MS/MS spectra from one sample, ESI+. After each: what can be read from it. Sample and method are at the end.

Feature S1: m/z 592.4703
strong (>30%): 104.107 [C5H14NO+] 592.472 [C32H67NO6P+ (precursor)]
medium (5-30%): 60.082 86.097 [C5H12N+] 120.081 125.000 [C2H6O4P+] 180.101 184.073 [C5H15NO4P+]
weak (<5%): 116.968 195.036
-> C32H66NO6P, [M+H]+: LPC O-24:1 or an isomer (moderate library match). The chain is known only by its carbons and double bonds. tR 553 s.

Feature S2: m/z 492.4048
strong (>30%): 57.071 [C4H9+] 60.082 71.086 [C5H11+] 85.102 [C6H13+] 149.023 [C8H5O3+] 205.158 237.184
medium (5-30%): 141.163 [C10H21+] 163.148 [C12H19+] 475.378
-> Composition C30H54NO4+; not identified further. tR 555 s.

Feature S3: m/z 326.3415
strong (>30%): 74.061 [C3H8NO+]
medium (5-30%): 56.050 [C3H6N+] 57.071 [C4H9+] 71.086 [C5H11+] 75.064 98.984 285.335
weak (<5%): 58.074 85.102 [C6H13+] 92.022
-> Composition C21H44NO+; not identified further. tR 568 s.

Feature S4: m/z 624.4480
strong (>30%): 85.029 [C4H5O2+] 113.023 [C5H5O3+] 151.075 [C9H11O2+] 155.034 [C7H7O4+] 173.044 [C7H9O5+]
medium (5-30%): 131.034 [C5H7O4+] 175.075 417.374 [C28H49O2+] 605.642 606.652
-> Likely formula C35H58O8 ([M+NH4]+, ion C35H62NO8+). Class: Prenol lipids. tR 572 s.

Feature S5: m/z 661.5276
strong (>30%): 184.073 [C5H15NO4P+]
medium (5-30%): 86.097 [C5H12N+] 125.000 [C2H6O4P+] 424.487 425.490 661.528 [C36H74N2O6P+ (precursor)]
weak (<5%): 60.081 116.968 195.036 237.083
-> Level 3: SM 31:1;O2 | C36H73N2O6P | [M+H]+. tR 572 s.

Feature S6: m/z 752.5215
strong (>30%): 184.073 [C5H15NO4P+]
medium (5-30%): 86.097 [C5H12N+] 125.000 [C2H6O4P+] 752.524 [C42H75NO8P+ (precursor)]
weak (<5%): 60.081 92.020 100.112
-> Lipid: PC 34:5 (C42H74NO8P, [M+H]+). Sum composition; the individual chains are not resolved. tR 573 s.

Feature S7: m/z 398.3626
strong (>30%): 102.055 [C4H8NO2+]
medium (5-30%): 57.071 [C4H9+] 58.066 [C3H8N+] 71.050 [C4H7O+] 71.086 [C5H11+] 114.055 [C5H8NO2+] 282.315 [C19H40N+] 340.321 [C21H42NO2+ (C3H6O lost)] 366.338 [C23H44NO2+ (CH4O lost)] 398.363 [C24H48NO3+ (precursor)]
-> Likely formula C24H47NO3 ([M+H]+, ion C24H48NO3+). Class: Carboxylic acids and derivatives. tR 578 s.

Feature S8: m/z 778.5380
strong (>30%): 184.073 [C5H15NO4P+]
medium (5-30%): 86.097 [C5H12N+] 125.000 [C2H6O4P+] 778.538 [C44H77NO8P+ (precursor)]
weak (<5%): 60.081 92.022 185.077
-> PC 36:6, C44H76NO8P, [M+H]+; phosphatidylcholine by its class-specific fragments. tR 587 s.

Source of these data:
Source: Homo sapiens
Instrument: Q-Exactive MS
Study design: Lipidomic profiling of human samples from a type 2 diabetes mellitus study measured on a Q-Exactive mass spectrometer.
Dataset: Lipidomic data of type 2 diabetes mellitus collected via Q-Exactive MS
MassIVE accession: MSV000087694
